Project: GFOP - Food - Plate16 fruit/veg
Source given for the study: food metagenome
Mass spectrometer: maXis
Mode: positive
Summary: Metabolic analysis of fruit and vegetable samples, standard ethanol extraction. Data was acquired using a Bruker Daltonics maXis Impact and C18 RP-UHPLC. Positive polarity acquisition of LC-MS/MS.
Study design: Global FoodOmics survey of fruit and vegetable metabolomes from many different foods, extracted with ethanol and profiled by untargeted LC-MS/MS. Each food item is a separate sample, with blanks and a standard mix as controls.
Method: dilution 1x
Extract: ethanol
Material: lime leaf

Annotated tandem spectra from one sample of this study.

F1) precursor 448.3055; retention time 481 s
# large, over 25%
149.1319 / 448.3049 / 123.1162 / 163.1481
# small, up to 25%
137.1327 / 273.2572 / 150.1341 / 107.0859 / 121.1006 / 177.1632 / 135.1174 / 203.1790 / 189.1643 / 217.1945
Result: Composition C26H42NO5+; not identified further.
Assigned peaks: 448.3049: C26H42NO5+ (precursor); 273.2572: C20H33+; 217.1945: C16H25+; 203.1790: C15H23+; 189.1643: C14H21+; 177.1632: C13H21+; 163.1481: C12H19+; 149.1319: C11H17+; 137.1327: C10H17+; 135.1174: C10H15+; 123.1162: C9H15+; 121.1006: C9H13+; 107.0859: C8H11+

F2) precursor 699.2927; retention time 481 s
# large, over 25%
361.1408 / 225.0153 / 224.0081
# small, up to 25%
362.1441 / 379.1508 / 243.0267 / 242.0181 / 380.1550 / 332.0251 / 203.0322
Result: Composition C42H44NaO8+; not identified further. Class: Prenol lipids.
Assigned peaks: 379.1508: C21H24NaO5+; 243.0267: C11H8NaO5+; 225.0153: C11H6NaO4+

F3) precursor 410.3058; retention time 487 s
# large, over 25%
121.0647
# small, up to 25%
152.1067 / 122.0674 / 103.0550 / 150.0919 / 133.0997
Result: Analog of FA 18:4 amide of tyramine; mass difference +14.0157, +CH2. That gives C27H39NO2 ([M+H]+). Treat the relationship as a lead only.
Assigned peaks: 152.1067: C9H14NO+; 150.0919: C9H12NO+; 121.0647: C8H9O+; 103.0550: C8H7+

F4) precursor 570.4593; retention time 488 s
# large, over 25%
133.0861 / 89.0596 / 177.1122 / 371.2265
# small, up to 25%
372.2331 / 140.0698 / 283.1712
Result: C29H64NO9+; most likely C29H60O9 as [M+NH4]+. No structure assigned. Class: Organooxygen compounds.
Assigned peaks: 371.2265: C16H35O9+; 177.1122: C8H17O4+; 133.0861: C6H13O3+; 89.0596: C4H9O2+
Structure candidates for C29H60O9 [M+NH4]+, most likely first: CCCCCCCCCCCC(C)OCCOCCOCCOCCOCCOCCOCCOCCO 26%; CCCCCCCCCCCCCOCCOCCOCCOCCOCCOCCOCCOCCO 14%; CCCCCCCCCCC(CC)OCCOCCOCCOCCOCCOCCOCCOCCO (in silico) 4%; CCCCCCC(CCCCCC)OCCOCCOCCOCCOCCOCCOCCOCCO (in silico) 3%; something else 53%

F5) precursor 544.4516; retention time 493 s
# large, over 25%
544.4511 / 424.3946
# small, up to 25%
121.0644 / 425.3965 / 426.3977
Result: Not annotated.

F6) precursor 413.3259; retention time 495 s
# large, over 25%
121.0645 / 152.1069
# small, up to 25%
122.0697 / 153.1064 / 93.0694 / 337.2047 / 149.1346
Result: Composition C24H45O5+; not identified further. This ion alone may not settle the call.
Assigned peaks: 121.0645: C8H9O+; 93.0694: C7H9+

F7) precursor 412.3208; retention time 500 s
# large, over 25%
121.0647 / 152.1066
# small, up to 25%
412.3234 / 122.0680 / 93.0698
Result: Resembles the [M+H]+ spectrum of FA 18:3 amide of tyramine (m/z 398.3054); the precursor differs by +CH2. Formula C27H41NO2, [M+H]+. Most simply one more CH2 (methylated form or homolog), position undetermined. The link is tentative.
Assigned peaks: 412.3234: C27H42NO2+ (precursor); 152.1066: C9H14NO+; 121.0647: C8H9O+; 93.0698: C7H9+

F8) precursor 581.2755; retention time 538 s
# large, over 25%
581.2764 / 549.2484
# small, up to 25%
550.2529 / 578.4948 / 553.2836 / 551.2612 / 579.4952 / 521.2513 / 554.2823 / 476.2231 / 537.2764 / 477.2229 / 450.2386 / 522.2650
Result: Unknown.

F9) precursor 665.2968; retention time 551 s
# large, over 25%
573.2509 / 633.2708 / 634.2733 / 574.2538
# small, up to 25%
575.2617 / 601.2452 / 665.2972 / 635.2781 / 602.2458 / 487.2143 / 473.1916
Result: Unknown.

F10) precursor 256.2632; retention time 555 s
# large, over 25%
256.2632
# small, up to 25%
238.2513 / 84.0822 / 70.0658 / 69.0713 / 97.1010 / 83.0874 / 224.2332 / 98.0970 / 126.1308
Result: C16H34NO+; most likely C16H33NO as [M+H]+. No structure assigned.
Assigned peaks: 256.2632: C16H34NO+ (precursor); 238.2513: C16H32N+ loss of H2O; 98.0970: C6H12N+; 97.1010: C7H13+; 70.0658: C4H8N+

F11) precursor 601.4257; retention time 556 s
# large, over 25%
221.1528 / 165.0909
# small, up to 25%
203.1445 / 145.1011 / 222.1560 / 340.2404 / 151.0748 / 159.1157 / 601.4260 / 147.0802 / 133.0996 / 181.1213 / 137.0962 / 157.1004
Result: Composition C40H57O4+; not identified further.
Assigned peaks: 601.4260: C40H57O4+ (precursor); 340.2404: C23H32O2+•; 221.1528: C14H21O2+; 181.1213: C11H17O2+; 165.0909: C10H13O2+; 159.1157: C12H15+; 157.1004: C12H13+; 151.0748: C9H11O2+; 147.0802: C10H11O+; 145.1011: C11H13+; 137.0962: C9H13O+

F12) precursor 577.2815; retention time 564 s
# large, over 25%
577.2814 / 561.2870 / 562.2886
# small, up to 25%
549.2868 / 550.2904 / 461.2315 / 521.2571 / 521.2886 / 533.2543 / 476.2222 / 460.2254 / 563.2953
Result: No annotation.
